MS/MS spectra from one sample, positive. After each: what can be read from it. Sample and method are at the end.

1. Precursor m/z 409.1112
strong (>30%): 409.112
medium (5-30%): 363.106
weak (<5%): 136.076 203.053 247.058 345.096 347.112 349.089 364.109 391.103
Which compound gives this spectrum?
C17H22NaO10+; most likely C17H22O10 as [M+Na]+. No structure assigned. Confidence 0.95. RT 7.4 min.
Fragment ions: 409.112 C17H22NaO10+ (precursor); 391.103 C17H20NaO9+ (H2O lost); 363.106 C16H20NaO8+ (CH2O2 lost); 347.112 C16H20NaO7+ (CH2O3 lost); 345.096 C16H18NaO7+ (CH2O2 + H2O lost); 247.058 C11H12NaO5+; 203.053 C6H12NaO6+

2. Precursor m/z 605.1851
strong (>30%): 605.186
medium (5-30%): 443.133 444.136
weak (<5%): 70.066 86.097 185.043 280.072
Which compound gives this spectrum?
C27H34NaO14+; most likely C27H34O14 as [M+Na]+. No structure assigned. Confidence 0.97. RT 7.4 min.
Fragment ions: 605.186 C27H34NaO14+ (precursor); 443.133 C21H24NaO9+; 185.043 C6H10NaO5+

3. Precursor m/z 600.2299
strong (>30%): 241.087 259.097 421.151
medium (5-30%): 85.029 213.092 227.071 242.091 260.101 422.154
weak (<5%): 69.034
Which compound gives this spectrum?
C27H38NO14+; most likely C27H34O14 as [M+NH4]+. No structure assigned. Confidence 1.00. RT 7.4 min.
Fragment ions: 421.151 C21H25O9+; 259.097 C15H15O4+; 241.087 C15H13O3+; 227.071 C14H11O3+; 213.092 C14H13O2+; 85.029 C4H5O2+; 69.034 C4H5O+

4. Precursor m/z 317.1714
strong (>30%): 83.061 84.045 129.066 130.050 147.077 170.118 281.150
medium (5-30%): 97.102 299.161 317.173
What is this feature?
C14H25N2O6+; most likely C14H24N2O6 as [M+H]+. No structure assigned. Likely class: Carboxylic acids and derivatives. Confidence 1.00. RT 7.4 min.
Fragment ions: 317.173 C14H25N2O6+ (precursor); 299.161 C14H23N2O5+ (H2O lost); 281.150 C14H21N2O4+ (2 H2O lost); 170.118 C9H16NO2+; 147.077 C5H11N2O3+; 130.050 C5H8NO3+; 129.066 C5H9N2O2+; 97.102 C7H13+; 84.045 C4H6NO+; 83.061 C4H7N2+
Ranked candidates for C14H24N2O6 [M+H]+: NC(=O)CCC(NC(=O)CCCCCCCC(=O)O)C(=O)O (in silico), p=20%; not listed, p=80%

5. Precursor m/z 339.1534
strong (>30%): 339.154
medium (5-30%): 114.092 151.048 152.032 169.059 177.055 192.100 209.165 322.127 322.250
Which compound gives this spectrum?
C14H24N2NaO6+; most likely C14H24N2O6 as [M+Na]+. No structure assigned. Likely class: Carboxylic acids and derivatives. Confidence 0.99. RT 7.4 min.
Fragment ions: 339.154 C14H24N2NaO6+ (precursor); 209.165 C12H21N2O+; 192.100 C9H15NNaO2+; 177.055 C10H9O3+; 169.059 C5H10N2NaO3+; 152.032 C5H7NNaO3+; 151.048 C5H8N2NaO2+; 114.092 C6H12NO+

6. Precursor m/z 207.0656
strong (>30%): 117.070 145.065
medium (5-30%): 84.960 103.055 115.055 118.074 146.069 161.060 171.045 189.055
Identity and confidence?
Composition C11H11O4+; not identified further. Confidence 1.00. RT 7.5 min.
Fragment ions: 189.055 C11H9O3+ (H2O lost); 171.045 C11H7O2+ (2 H2O lost); 161.060 C10H9O2+ (CH2O2 lost); 145.065 C10H9O+ (CH2O3 lost); 117.070 C9H9+ (C2H2O4 lost); 115.055 C9H7+ (C2H4O4 lost); 103.055 C8H7+

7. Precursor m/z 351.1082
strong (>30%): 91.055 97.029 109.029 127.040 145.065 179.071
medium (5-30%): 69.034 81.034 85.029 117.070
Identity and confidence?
Composition C17H19O8+; not identified further. Confidence 0.99. RT 7.5 min.
Fragment ions: 179.071 C10H11O3+; 145.065 C10H9O+; 127.040 C6H7O3+; 117.070 C9H9+; 109.029 C6H5O2+; 97.029 C5H5O2+; 91.055 C7H7+; 85.029 C4H5O2+; 81.034 C5H5O+; 69.034 C4H5O+

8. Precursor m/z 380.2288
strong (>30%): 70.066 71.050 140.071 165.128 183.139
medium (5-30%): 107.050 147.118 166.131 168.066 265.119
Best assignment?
Composition C17H34NO8+; not identified further. Confidence 0.97. RT 7.5 min.
Fragment ions: 183.139 C11H19O2+; 168.066 C8H10NO3+; 165.128 C11H17O+; 147.118 C11H15+; 107.050 C7H7O+; 71.050 C4H7O+

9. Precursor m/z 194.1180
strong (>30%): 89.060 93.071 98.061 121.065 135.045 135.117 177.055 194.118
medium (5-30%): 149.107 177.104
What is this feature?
Composition C11H16NO2+; not identified further. Confidence 0.97. RT 7.5 min.
Fragment ions: 194.118 C11H16NO2+ (precursor); 135.117 C10H15+ (CHNO2 lost); 135.045 C8H7O2+ (C3H9N lost); 121.065 C8H9O+ (C3H7NO lost); 98.061 C5H8NO+ (C6H8O lost); 93.071 C7H9+

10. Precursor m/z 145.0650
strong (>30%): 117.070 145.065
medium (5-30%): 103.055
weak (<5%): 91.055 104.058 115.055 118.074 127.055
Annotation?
Composition C10H9O+; not identified further. Confidence 0.99. Possibly an in-source product of scan 6. RT 7.5 min.
Fragment ions: 145.065 C10H9O+ (precursor); 117.070 C9H9+ (CO lost); 115.055 C9H7+ (CH2O lost); 103.055 C8H7+ (C2H2O lost)

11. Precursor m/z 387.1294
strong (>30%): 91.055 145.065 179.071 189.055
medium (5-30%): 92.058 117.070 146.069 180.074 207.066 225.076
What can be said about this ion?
C17H23O10+; most likely C17H22O10 as [M+H]+. No structure assigned. Confidence 0.99. RT 7.5 min.
Fragment ions: 225.076 C11H13O5+; 207.066 C11H11O4+; 189.055 C11H9O3+; 179.071 C10H11O3+; 145.065 C10H9O+; 117.070 C9H9+; 91.055 C7H7+

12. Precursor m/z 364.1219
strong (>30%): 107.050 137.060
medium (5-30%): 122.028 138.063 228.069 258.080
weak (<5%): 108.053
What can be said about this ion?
C18H22NO5S+; most likely C18H21NO5S as [M+H]+. No structure assigned. Confidence 0.97. RT 7.5 min.
Fragment ions: 258.080 C11H16NO4S+; 228.069 C10H14NO3S+; 137.060 C8H9O2+; 122.028 C3H8NO2S+; 107.050 C7H7O+

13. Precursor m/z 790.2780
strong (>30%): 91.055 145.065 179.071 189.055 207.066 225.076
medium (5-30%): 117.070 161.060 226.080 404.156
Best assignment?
C34H48NO20+; most likely C17H22O10 as [2M+NH4]+. No structure assigned. This ion alone may not settle the call. Confidence 0.92. RT 7.5 min.
Fragment ions: 404.156 C17H26NO10+; 225.076 C11H13O5+; 207.066 C11H11O4+; 189.055 C11H9O3+; 179.071 C10H11O3+; 161.060 C10H9O2+; 145.065 C10H9O+; 117.070 C9H9+; 91.055 C7H7+

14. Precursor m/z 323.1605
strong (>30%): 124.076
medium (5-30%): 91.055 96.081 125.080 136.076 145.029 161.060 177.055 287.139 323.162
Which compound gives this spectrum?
Ion formula probably C16H23N2O5+. Confidence 0.58. RT 7.5 min.
Fragment ions: 323.162 C16H23N2O5+ (precursor); 177.055 C10H9O3+; 161.060 C10H9O2+; 145.029 C9H5O2+; 136.076 C8H10NO+; 124.076 C7H10NO+; 96.081 C6H10N+; 91.055 C7H7+

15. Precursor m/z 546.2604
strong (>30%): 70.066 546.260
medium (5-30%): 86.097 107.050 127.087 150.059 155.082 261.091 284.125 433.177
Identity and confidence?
C23H40N5O8S+; most likely C23H39N5O8S as [M+H]+. No structure assigned. Likely class: Polypeptides. Confidence 0.99. RT 7.5 min.
Fragment ions: 546.260 C23H40N5O8S+ (precursor); 433.177 C17H29N4O7S+; 284.125 C12H18N3O5+; 261.091 C10H17N2O4S+; 155.082 C7H11N2O2+; 150.059 C5H12NO2S+; 127.087 C6H11N2O+; 107.050 C7H7O+; 86.097 C5H12N+; 70.066 C4H8N+

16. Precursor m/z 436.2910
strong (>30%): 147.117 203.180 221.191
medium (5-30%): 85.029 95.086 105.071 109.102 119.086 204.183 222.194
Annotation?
C21H42NO8+; most likely C21H38O8 as [M+NH4]+. No structure assigned. Likely class: Prenol lipids. Confidence 0.94. RT 7.5 min.
Fragment ions: 221.191 C15H25O+; 203.180 C15H23+; 147.117 C11H15+; 119.086 C9H11+; 109.102 C8H13+; 105.071 C8H9+; 95.086 C7H11+; 85.029 C4H5O2+

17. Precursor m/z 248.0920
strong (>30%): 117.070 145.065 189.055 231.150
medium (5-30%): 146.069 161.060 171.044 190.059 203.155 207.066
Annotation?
Composition C13H14NO4+; not identified further. This ion alone may not settle the call. Confidence 0.98. RT 7.5 min.
Fragment ions: 207.066 C11H11O4+ (C2H3N lost); 189.055 C11H9O3+ (C2H5NO lost); 171.044 C11H7O2+ (C2H7NO2 lost); 161.060 C10H9O2+ (C3H5NO2 lost); 145.065 C10H9O+; 117.070 C9H9+

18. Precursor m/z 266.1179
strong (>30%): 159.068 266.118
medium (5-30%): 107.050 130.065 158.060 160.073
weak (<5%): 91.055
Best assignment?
C17H16NO2+; most likely C17H15NO2 as [M+H]+. No structure assigned. Confidence 0.91. RT 7.5 min.
Fragment ions: 266.118 C17H16NO2+ (precursor); 159.068 C10H9NO+•; 158.060 C10H8NO+; 130.065 C9H8N+; 107.050 C7H7O+

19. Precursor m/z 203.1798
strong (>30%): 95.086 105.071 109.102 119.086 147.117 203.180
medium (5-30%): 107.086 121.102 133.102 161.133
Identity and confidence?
Composition C15H23+; not identified further. Confidence 1.00. RT 7.5 min.
Fragment ions: 203.180 C15H23+ (precursor); 161.133 C12H17+ (C3H6 lost); 147.117 C11H15+ (C4H8 lost); 133.102 C10H13+ (C5H10 lost); 121.102 C9H13+ (C6H10 lost); 119.086 C9H11+ (C6H12 lost); 109.102 C8H13+ (C7H10 lost); 107.086 C8H11+ (C7H12 lost); 105.071 C8H9+ (C7H14 lost); 95.086 C7H11+

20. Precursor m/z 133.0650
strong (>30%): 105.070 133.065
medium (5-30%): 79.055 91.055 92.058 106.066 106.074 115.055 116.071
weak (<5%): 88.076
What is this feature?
Composition C9H9O+; not identified further. Possibly formed in the source. Confidence 0.95. RT 7.5 min.
Fragment ions: 133.065 C9H9O+ (precursor); 115.055 C9H7+ (H2O lost); 105.070 C8H9+ (CO lost); 91.055 C7H7+ (C2H2O lost); 79.055 C6H7+ (C3H2O lost)

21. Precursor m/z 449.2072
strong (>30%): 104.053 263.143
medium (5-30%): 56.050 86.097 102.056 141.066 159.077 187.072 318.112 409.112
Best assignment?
C18H33N4O7S+; most likely C18H32N4O7S as [M+H]+. No structure assigned. Confidence 0.98. RT 7.6 min.
Fragment ions: 263.143 C11H23N2O3S+; 187.072 C7H11N2O4+; 159.077 C6H11N2O3+; 141.066 C6H9N2O2+; 104.053 C4H10NS+; 102.056 C4H8NO2+; 86.097 C5H12N+; 56.050 C3H6N+

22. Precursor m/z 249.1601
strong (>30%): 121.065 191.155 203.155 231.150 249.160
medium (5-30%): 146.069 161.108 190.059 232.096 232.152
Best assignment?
Composition C14H21N2O2+; not identified further. Confidence 0.94. RT 7.6 min.
Fragment ions: 249.160 C14H21N2O2+ (precursor); 231.150 C14H19N2O+ (H2O lost); 203.155 C13H19N2+ (CH2O2 lost); 191.155 C12H19N2+ (C2H2O2 lost); 161.108 C10H13N2+ (C4H8O2 lost); 121.065 C8H9O+

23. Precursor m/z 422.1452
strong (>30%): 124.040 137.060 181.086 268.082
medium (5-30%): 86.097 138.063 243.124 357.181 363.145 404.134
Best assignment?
C20H24NO9+ fits the precursor and fragments; [M+H]+ of C20H23NO9. Structure not assigned. RT 7.6 min.
Fragment ions: 363.145 C19H23O7+ (CHNO2 lost); 268.082 C12H14NO6+; 243.124 C12H19O5+; 181.086 C10H13O3+; 137.060 C8H9O2+; 124.040 C6H6NO2+; 86.097 C5H12N+

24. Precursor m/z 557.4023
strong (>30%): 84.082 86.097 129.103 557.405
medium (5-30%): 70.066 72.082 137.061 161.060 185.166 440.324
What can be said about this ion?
C27H53N6O6+; most likely C27H52N6O6 as [M+H]+. No structure assigned. Confidence 0.99. RT 7.6 min.
Fragment ions: 557.405 C27H53N6O6+ (precursor); 185.166 C10H21N2O+; 161.060 C10H9O2+; 137.061 C8H9O2+; 129.103 C6H13N2O+; 86.097 C5H12N+; 84.082 C5H10N+; 72.082 C4H10N+; 70.066 C4H8N+

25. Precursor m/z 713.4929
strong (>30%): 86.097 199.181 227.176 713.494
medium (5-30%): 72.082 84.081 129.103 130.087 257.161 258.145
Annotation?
Composition C34H65N8O8+; not identified further. Likely class: Carboxylic acids and derivatives. Confidence 0.99. RT 7.6 min.
Fragment ions: 713.494 C34H65N8O8+ (precursor); 227.176 C12H23N2O2+; 199.181 C11H23N2O+; 130.087 C6H12NO2+; 129.103 C6H13N2O+; 86.097 C5H12N+; 84.081 C5H10N+; 72.082 C4H10N+

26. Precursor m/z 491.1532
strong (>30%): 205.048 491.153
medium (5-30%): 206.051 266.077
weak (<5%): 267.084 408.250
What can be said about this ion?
C22H28NaO11+; most likely C22H28O11 as [M+Na]+. No structure assigned. Confidence 0.95. RT 7.6 min.
Fragment ions: 491.153 C22H28NaO11+ (precursor); 205.048 C9H10NaO4+
Ranked candidates for C22H28O11 [M+Na]+: COc1cc(C(=O)C(CO)Oc2c(OC)cc(C(O)C(O)CO)cc2OC)cc(OC)c1O (in silico), p=19%; not listed, p=81%

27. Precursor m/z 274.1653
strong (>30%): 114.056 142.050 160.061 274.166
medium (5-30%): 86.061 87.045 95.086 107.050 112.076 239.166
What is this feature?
C13H24NO5+; most likely C13H23NO5 as [M+H]+. No structure assigned. Confidence 0.95. RT 7.6 min.
Fragment ions: 274.166 C13H24NO5+ (precursor); 160.061 C6H10NO4+; 142.050 C6H8NO3+; 114.056 C5H8NO2+; 112.076 C6H10NO+; 107.050 C7H7O+; 95.086 C7H11+; 87.045 C4H7O2+; 86.061 C4H8NO+
Ranked candidates for C13H23NO5 [M+H]+: CCCCCC(=O)CC(NCCCC(=O)O)C(=O)O (in silico), p=21%; not listed, p=79%

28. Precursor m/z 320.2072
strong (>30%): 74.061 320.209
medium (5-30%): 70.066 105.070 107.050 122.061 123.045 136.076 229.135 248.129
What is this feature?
Ion C15H30NO6+; neutral C15H29NO6, RDBE 2; structure open. RT 7.6 min.
Fragment ions: 320.209 C15H30NO6+ (precursor); 136.076 C8H10NO+; 123.045 C7H7O2+; 122.061 C7H8NO+; 107.050 C7H7O+; 105.070 C8H9+; 74.061 C3H8NO+; 70.066 C4H8N+

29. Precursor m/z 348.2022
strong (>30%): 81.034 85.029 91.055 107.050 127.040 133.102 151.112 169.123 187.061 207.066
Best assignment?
Composition C16H30NO7+; not identified further. Likely class: Prenol lipids. Confidence 1.00. RT 7.6 min.
Fragment ions: 187.061 C8H11O5+; 169.123 C10H17O2+; 151.112 C10H15O+; 133.102 C10H13+; 127.040 C6H7O3+; 107.050 C7H7O+; 91.055 C7H7+; 85.029 C4H5O2+; 81.034 C5H5O+

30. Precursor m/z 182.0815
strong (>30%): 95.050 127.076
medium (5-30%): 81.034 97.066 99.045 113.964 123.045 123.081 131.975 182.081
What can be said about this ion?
Composition C9H12NO3+; not identified further. Confidence 0.99. RT 7.6 min.
Fragment ions: 182.081 C9H12NO3+ (precursor); 127.076 C7H11O2+ (C2HNO lost); 123.081 C8H11O+ (CHNO2 lost); 123.045 C7H7O2+ (C2H5NO lost); 99.045 C5H7O2+ (C4H5NO lost); 97.066 C6H9O+ (C3H3NO2 lost); 95.050 C6H7O+ (C3H5NO2 lost); 81.034 C5H5O+

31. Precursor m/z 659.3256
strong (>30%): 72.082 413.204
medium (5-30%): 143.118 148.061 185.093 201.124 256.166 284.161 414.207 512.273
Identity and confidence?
C28H47N6O12+; most likely C28H46N6O12 as [M+H]+. No structure assigned. Likely class: Carboxylic acids and derivatives. Confidence 0.99. RT 7.6 min.
Fragment ions: 284.161 C13H22N3O4+; 256.166 C12H22N3O3+; 201.124 C9H17N2O3+; 185.093 C8H13N2O3+; 148.061 C5H10NO4+; 143.118 C7H15N2O+; 72.082 C4H10N+
Ranked candidates for C28H46N6O12 [M+H]+: CC(=O)NC(C)C(=O)NC(C)C(=O)NC(C(=O)NC(CCC(=O)O)C(=O)NC(C(=O)NC(CCC(=O)O)C(=O)O)C(C)C)C(C)C (in silico), p=12%; not listed, p=88%

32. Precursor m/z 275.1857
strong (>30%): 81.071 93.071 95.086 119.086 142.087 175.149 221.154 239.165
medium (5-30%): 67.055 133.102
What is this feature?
C14H27O5+; most likely C14H26O5 as [M+H]+. No structure assigned. Likely class: Fatty Acyls. Confidence 0.98. RT 7.7 min.
Fragment ions: 239.165 C14H23O3+ (2 H2O lost); 221.154 C14H21O2+ (3 H2O lost); 175.149 C13H19+; 133.102 C10H13+; 119.086 C9H11+; 95.086 C7H11+; 93.071 C7H9+; 81.071 C6H9+; 67.055 C5H7+

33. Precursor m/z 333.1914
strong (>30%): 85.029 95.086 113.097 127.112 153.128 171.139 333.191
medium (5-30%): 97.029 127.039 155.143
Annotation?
Composition C16H29O7+; not identified further. Confidence 1.00. RT 7.7 min.
Fragment ions: 333.191 C16H29O7+ (precursor); 171.139 C10H19O2+; 155.143 C10H19O+; 153.128 C10H17O+; 127.112 C8H15O+; 127.039 C6H7O3+; 113.097 C7H13O+; 97.029 C5H5O2+; 95.086 C7H11+; 85.029 C4H5O2+

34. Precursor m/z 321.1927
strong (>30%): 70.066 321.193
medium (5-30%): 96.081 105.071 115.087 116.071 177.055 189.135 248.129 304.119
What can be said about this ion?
Ion formula probably C16H25N4O3+. This ion alone may not settle the call. Confidence 0.63. RT 7.7 min.
Fragment ions: 321.193 C16H25N4O3+ (precursor); 248.129 C14H18NO3+ (C2H7N3 lost); 189.135 C7H17N4O2+; 177.055 C10H9O3+; 116.071 C5H10NO2+; 115.087 C5H11N2O+; 105.071 C8H9+; 96.081 C6H10N+; 70.066 C4H8N+

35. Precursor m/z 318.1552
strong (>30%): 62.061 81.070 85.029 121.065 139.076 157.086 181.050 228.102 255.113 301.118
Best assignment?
Composition C14H24NO7+; not identified further. Confidence 1.00. RT 7.7 min.
Fragment ions: 157.086 C8H13O3+; 139.076 C8H11O2+; 121.065 C8H9O+; 85.029 C4H5O2+; 81.070 C6H9+

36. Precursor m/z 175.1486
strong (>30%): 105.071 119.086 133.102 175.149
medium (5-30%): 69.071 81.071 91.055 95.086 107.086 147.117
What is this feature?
Composition C13H19+; not identified further. Confidence 1.00. RT 7.7 min.
Fragment ions: 175.149 C13H19+ (precursor); 147.117 C11H15+ (C2H4 lost); 133.102 C10H13+ (C3H6 lost); 119.086 C9H11+ (C4H8 lost); 107.086 C8H11+ (C5H8 lost); 105.071 C8H9+ (C5H10 lost); 95.086 C7H11+ (C6H8 lost); 91.055 C7H7+ (C6H12 lost); 81.071 C6H9+ (C7H10 lost); 69.071 C5H9+
Ranked candidates for C13H20O [M+H-H2O]+: 2,5,5-trimethyl-1,3,6,7-tetrahydronaphthalen-2-ol, CC1(O)CC=C2C(=CCCC2(C)C)C1, p=12%; CC1=CC2=CC(O)CC(C)(C)C2CC1 (in silico), p=3%; not listed, p=85%

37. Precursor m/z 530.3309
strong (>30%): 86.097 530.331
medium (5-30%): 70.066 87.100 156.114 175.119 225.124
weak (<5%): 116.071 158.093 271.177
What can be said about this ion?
Composition C23H44N7O7+; not identified further. Confidence 0.97. RT 7.7 min.
Fragment ions: 530.331 C23H44N7O7+ (precursor); 271.177 C12H23N4O3+; 225.124 C11H17N2O3+; 175.119 C6H15N4O2+; 158.093 C6H12N3O2+; 156.114 C7H14N3O+; 116.071 C5H10NO2+; 86.097 C5H12N+; 70.066 C4H8N+

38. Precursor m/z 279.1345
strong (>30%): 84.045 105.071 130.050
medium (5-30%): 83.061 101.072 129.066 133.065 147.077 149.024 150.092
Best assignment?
C14H19N2O4+; most likely C14H18N2O4 as [M+H]+. No structure assigned. Likely class: Carboxylic acids and derivatives. Confidence 0.95. RT 7.7 min.
Fragment ions: 150.092 C9H12NO+; 149.024 C8H5O3+; 147.077 C5H11N2O3+; 133.065 C9H9O+; 130.050 C5H8NO3+; 129.066 C5H9N2O2+; 105.071 C8H9+; 101.072 C4H9N2O+; 84.045 C4H6NO+; 83.061 C4H7N2+

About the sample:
Organism: Cyrtopodium glutiniferum
Mass spectrometer: Q Exactive Plus
Preparation in this study: Orchid extracts analysed on a Q Exactive Plus mass spectrometer.
Study: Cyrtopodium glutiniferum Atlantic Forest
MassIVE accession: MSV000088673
